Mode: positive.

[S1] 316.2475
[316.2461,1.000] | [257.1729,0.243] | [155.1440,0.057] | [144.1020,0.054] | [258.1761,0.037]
The ion is C17H34NO4+. Class: Fatty Acyls. Observed at 363 s.
Assigned peaks: 144.1020 C7H14NO2+; 257.1729 C14H25O4+ (loss of C3H9N); 316.2461 C17H34NO4+ precursor

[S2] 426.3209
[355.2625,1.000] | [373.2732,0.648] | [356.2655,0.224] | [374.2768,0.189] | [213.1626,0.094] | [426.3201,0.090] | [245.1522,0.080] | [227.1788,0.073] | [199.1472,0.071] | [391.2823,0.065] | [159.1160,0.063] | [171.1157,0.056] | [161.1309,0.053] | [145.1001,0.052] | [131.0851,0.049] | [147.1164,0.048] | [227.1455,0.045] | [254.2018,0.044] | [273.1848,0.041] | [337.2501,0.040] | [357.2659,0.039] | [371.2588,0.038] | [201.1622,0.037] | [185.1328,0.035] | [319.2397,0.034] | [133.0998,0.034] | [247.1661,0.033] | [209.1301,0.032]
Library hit: cholic acid; C24H40O5; [M+NH4]+; CC(CCC(=O)O)C1CCC2C3C(O)CC4CC(O)CCC4(C)C3CC(O)C12C. Observed at 379 s.
Assigned peaks: 131.0851 C10H11+; 145.1001 C11H13+; 147.1164 C11H15+; 159.1160 C12H15+; 171.1157 C13H15+; 185.1328 C14H17+; 199.1472 C15H19+; 213.1626 C16H21+; 227.1788 C17H23+; 337.2501 C24H33O+ (loss of H11NO4); 355.2625 C24H35O2+ (loss of H9NO3); 373.2732 C24H37O3+ (loss of 2 H2O + NH3); 391.2823 C24H39O4+ (loss of H2O + NH3); 426.3201 C24H44NO5+ precursor

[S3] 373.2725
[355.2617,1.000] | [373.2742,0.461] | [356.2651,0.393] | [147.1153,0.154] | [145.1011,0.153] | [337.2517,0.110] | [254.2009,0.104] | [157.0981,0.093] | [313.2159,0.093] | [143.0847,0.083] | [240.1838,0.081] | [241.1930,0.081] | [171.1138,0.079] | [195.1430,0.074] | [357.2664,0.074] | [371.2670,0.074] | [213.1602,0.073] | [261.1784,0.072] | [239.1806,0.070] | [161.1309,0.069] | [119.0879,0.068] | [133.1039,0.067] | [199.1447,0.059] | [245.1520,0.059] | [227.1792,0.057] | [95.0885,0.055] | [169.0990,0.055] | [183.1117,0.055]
Ion C24H37O3+, likely [M+H]+ of C24H36O3; structure open. Observed at 379 s.
Assigned peaks: 143.0847 C11H11+; 145.1011 C11H13+; 227.1792 C17H23+; 239.1806 C18H23+; 245.1520 C16H21O2+; 313.2159 C21H29O2+ (loss of C3H8O); 337.2517 C24H33O+ (loss of 2 H2O); 355.2617 C24H35O2+ (loss of H2O)

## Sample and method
Source: Homo sapiens
Acquired on: maXis
Study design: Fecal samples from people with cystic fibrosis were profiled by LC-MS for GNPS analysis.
Clinical group: cystic fibrosis
Material: feces
Project: CF Fecal study
Accession: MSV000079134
